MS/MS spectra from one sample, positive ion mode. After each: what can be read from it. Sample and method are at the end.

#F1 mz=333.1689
195.064 100 C10H11O4+
177.055 56 C10H9O3+
149.061 4
139.112 5 C9H15O+
105.068 8
80.053 5
77.037 8
Assignment: The ion is C19H25O5+. Confidence 0.96. Elutes at 7.5 min.

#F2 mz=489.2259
489.232 6 C30H33O6+ (precursor)
443.323 6
249.108 21
119.048 17
105.070 100 C8H9+
95.087 5 C7H11+
81.034 14 C5H5O+
77.040 7
Assignment: The ion is C30H33O6+. This ion alone may not settle the call. Confidence 0.91. Elutes at 7.5 min.

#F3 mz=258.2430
240.234 83 C15H30NO+ loss of H2O
230.246 100 C14H32NO+ loss of CO
212.237 22 C14H30N+ loss of CH2O2
85.100 10 C6H13+
72.046 16
71.095 4
57.072 19
44.051 12
43.058 9
41.042 3
Assignment: Ion C15H32NO2+, likely [M+H]+ of C15H31NO2; structure open. Confidence 0.90. Elutes at 7.5 min.

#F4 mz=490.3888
473.375 5
455.356 17 C30H47O3+ loss of H2O + NH3
437.369 12
437.333 42
427.360 19 C29H47O2+ loss of CH5NO2
427.321 5 C28H43O3+ loss of C2H9NO
409.345 100 C29H45O+ loss of CH7NO3
313.249 23
249.184 17 C16H25O2+
229.200 6
221.185 5
215.180 8 C16H23+
213.163 15 C16H21+
207.175 24 C14H23O+
205.193 11
205.159 75 C14H21O+
203.179 33 C15H23+
201.164 10 C15H21+
191.188 9
189.164 38 C14H21+
187.141 9
177.161 24
173.129 12
163.111 12 C11H15O+
161.131 9 C12H17+
159.119 6
149.132 13 C11H17+
147.115 8
145.106 6
135.117 20 C10H15+
133.102 7 C10H13+
121.100 6 C9H13+
119.085 12 C9H11+
109.100 7 C8H13+
107.086 14 C8H11+
95.085 7 C7H11+
Assignment: Ion C30H52NO4+, likely [M+NH4]+ of C30H48O4; structure open. Confidence 0.93. Elutes at 7.6 min.
Structure candidates for C30H48O4 [M+NH4]+, most likely first: Maslinic acid, CC1(C)CCC2(C(=O)O)CCC3(C)C(=CCC4C5(C)CC(O)C(O)C(C)(C)C5CCC43C)C2C1 (0.19) | Corosolic acid, CC1CCC2(C(=O)O)CCC3(C)C(=CCC4C5(C)CC(O)C(O)C(C)(C)C5CCC43C)C2C1C (0.12) | Hederagenin, CC1(C)CCC2(C(=O)O)CCC3(C)C(=CCC4C5(C)CCC(O)C(C)(CO)C5CCC43C)C2C1 (0.05) | other (0.64)

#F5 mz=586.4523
586.453 100 C29H64NO10+ (precursor)
569.427 57 C29H61O10+ loss of NH3
481.380 3
415.260 8
334.299 5
297.168 6 C16H25O5+
287.252 8
243.230 7 C15H31O2+
199.202 7
177.120 3
177.110 4
163.080 13
133.085 16 C6H13O3+
133.064 6 C9H9O+
131.067 3
117.091 4 C6H13O2+
113.132 3 C8H17+
105.071 3 C8H9+
99.118 4 C7H15+
91.080 3
89.060 22 C4H9O2+
87.045 2
85.101 7 C6H13+
71.087 3
57.072 4
45.036 5
Assignment: Ion C29H64NO10+, likely [M+NH4]+ of C29H60O10; structure open. Likely class: Organooxygen compounds. Confidence 0.92. Elutes at 7.6 min.
Structure candidates for C29H60O10 [M+NH4]+, most likely first: CCCCCCCCCCCOCCOCCOCCOCCOCCOCCOCCOCCOCCO (0.49) | other (0.51)

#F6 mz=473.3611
455.312 21
437.364 13
437.349 15
437.326 12
427.359 43 C29H47O2+ loss of CH2O2
409.343 98
391.333 43 C29H43+ loss of CH6O4
313.257 51
249.190 18
229.192 15
219.178 14
207.170 10
205.196 15 C15H25+
205.157 100 C14H21O+
203.178 35 C15H23+
201.165 30 C15H21+
199.149 22 C15H19+
193.151 9
191.184 27
189.163 39 C14H21+
187.148 25 C14H19+
185.141 9
177.165 20 C13H21+
177.124 17
175.151 23
161.130 9
159.114 15
149.129 14
147.118 12 C11H15+
135.120 15
133.102 15 C10H13+
123.119 9
121.102 12 C9H13+
119.083 16
107.086 17 C8H11+
81.074 9
Assignment: The ion is C30H49O4+. Confidence 0.99. Elutes at 7.6 min.
Structure candidates for C30H48O4 [M+H]+, most likely first: Maslinic acid, CC1(C)CCC2(C(=O)O)CCC3(C)C(=CCC4C5(C)CC(O)C(O)C(C)(C)C5CCC43C)C2C1 (0.25) | Corosolic acid, CC1CCC2(C(=O)O)CCC3(C)C(=CCC4C5(C)CC(O)C(O)C(C)(C)C5CCC43C)C2C1C (0.06) | Pomolic acid, CC1CCC2(C(=O)O)CCC3(C)C(=CCC4C5(C)CCC(O)C(C)(C)C5CCC43C)C2C1(C)O (0.04) | other (0.65)

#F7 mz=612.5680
315.302 6
299.277 3
298.273 88 C18H36NO2+
281.263 10
281.245 5
280.264 100 C18H34NO+
263.238 35 C18H31O+
245.227 20 C18H29+
198.188 3
189.162 4
179.181 4 C13H23+
179.139 3
175.151 3
156.138 10 C9H18NO+
155.106 6 C9H15O2+
139.111 3
135.120 3
133.101 3
133.065 3
123.116 5 C9H15+
121.100 6 C9H13+
109.100 5 C8H13+
95.087 3
83.086 4
81.072 3
Assignment: The ion is C36H74N3O4+. This ion alone may not settle the call. Confidence 0.91. Elutes at 7.6 min.

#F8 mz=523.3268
505.312 28 C29H45O7+ loss of H2O
441.256 3
177.054 100 C10H9O3+
145.030 35 C9H5O2+
117.032 4
93.069 6 C7H9+
Assignment: The ion is C29H47O8+. Confidence 0.97. Elutes at 7.6 min.
Structure candidates for C29H46O8 [M+H]+, most likely first: COc1cc(C=CC(=O)OCCCCCCCCCCCCCCCC(=O)OC(CO)CO)ccc1O (0.15) | COc1cc(C=CC(=O)OCCCCCCCCCCCCCCCC(=O)OCC(O)CO)ccc1O (in silico) (0.06) | other (0.79)

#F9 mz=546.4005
546.401 100 C29H56NO8+ (precursor)
529.372 86 C29H53O8+ loss of NH3
529.249 5
511.383 4
493.362 5
483.256 5
403.234 27 C20H35O8+
335.258 11
315.183 6 C16H27O6+
291.231 23 C19H31O2+
273.214 4
247.207 13 C17H27O+
221.139 3
217.122 5 C14H17O2+
209.117 4 C12H17O3+
177.113 7
165.092 13 C10H13O2+
163.114 3
147.079 9
133.086 16
121.067 8
89.061 18
85.102 4 C6H13+
71.086 10 C5H11+
57.072 3
Assignment: Ion C29H56NO8+, likely [M+NH4]+ of C29H52O8; structure open. Confidence 0.97. Elutes at 7.6 min.
Structure candidates for C29H52O8 [M+NH4]+, most likely first: CCCCCCC(C)(C)c1ccc(OCCOCCOCCOCCOCCOCCOCCO)cc1 (0.31) | CCCCCCCCCc1ccc(OCCOCCOCCOCCOCCOCCOCCO)cc1 (0.15) | CCC(C)CCC(CC)c1ccc(OCCOCCOCCOCCOCCOCCOCCO)cc1 (0.05) | CC(C)CCCCCCc1ccc(OCCOCCOCCOCCOCCOCCOCCO)cc1 (0.04) | other (0.45)

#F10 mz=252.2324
252.229 14
235.205 14 C16H27O+ loss of NH3
217.191 40
161.132 13
149.131 10
147.115 15
139.107 8
137.133 9 C10H17+
137.093 10
135.116 17 C10H15+
133.099 30
123.116 15 C9H15+
121.099 14
119.084 25
114.092 8 C6H12NO+
109.100 46 C8H13+
107.084 25 C8H11+
105.070 24 C8H9+
101.094 11
100.074 10
97.102 12 C7H13+
97.062 15
95.085 100 C7H11+
93.070 33 C7H9+
91.054 39 C7H7+
83.085 32 C6H11+
81.070 95 C6H9+
79.055 48 C6H7+
77.040 9 C6H5+
73.028 19
70.067 9
69.071 58 C5H9+
67.055 60 C5H7+
57.071 8 C4H9+
55.056 32
41.041 18
Assignment: The ion is C16H30NO+. Confidence 1.00. Elutes at 7.7 min.

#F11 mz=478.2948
337.271 100 C21H37O3+
219.208 8
177.164 12 C13H21+
149.132 7 C11H17+
147.077 4
133.061 13
123.117 10 C9H15+
107.087 8
107.049 4
95.092 9
95.084 6
81.072 5
67.060 4
Assignment: Fragments are those of a lysophosphatidylethanolamine. Mass fits LPE 18:2, C23H44NO7P, as [M+H]+. Elutes at 7.7 min.

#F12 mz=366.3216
349.297 100 C19H41O5+ loss of NH3
195.121 14 C8H19O5+
181.085 23
133.086 31
133.064 34
107.047 8
99.119 7
89.060 43
73.066 6 C4H9O+
71.087 12 C5H11+
69.073 8
45.041 15
45.037 3
Assignment: Ion C19H44NO5+, likely [M+NH4]+ of C19H40O5; structure open. Confidence 0.96. Elutes at 7.7 min.
Structure candidates for C19H40O5 [M+NH4]+, most likely first: 2-[2-[2-(2-undecoxyethoxy)ethoxy]ethoxy]ethanol, CCCCCCCCCCCOCCOCCOCCOCCO (0.49) | 2-[2-[2-[2-(8-methyldecoxy)ethoxy]ethoxy]ethoxy]ethanol, CCC(C)CCCCCCCOCCOCCOCCOCCO (0.06) | 2-[2-[2-[2-(9-methyldecoxy)ethoxy]ethoxy]ethoxy]ethanol, CC(C)CCCCCCCCOCCOCCOCCOCCO (0.04) | 2-[2-[2-[2-(5-methyldecoxy)ethoxy]ethoxy]ethoxy]ethanol, CCCCCC(C)CCCCOCCOCCOCCOCCO (0.04) | 2-[2-[2-[2-(3-methyldecoxy)ethoxy]ethoxy]ethoxy]ethanol, CCCCCCCC(C)CCOCCOCCOCCOCCO (0.03) | other (0.34)

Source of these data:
Source given for the study: unidentified soil organisms
Instrument: TripleTOF 5600
Material: soil
Method: positive mode, TripleTOF 5600
Project: Nitrogen deposition soil samples
Keywords: untargeted soil metabolomics
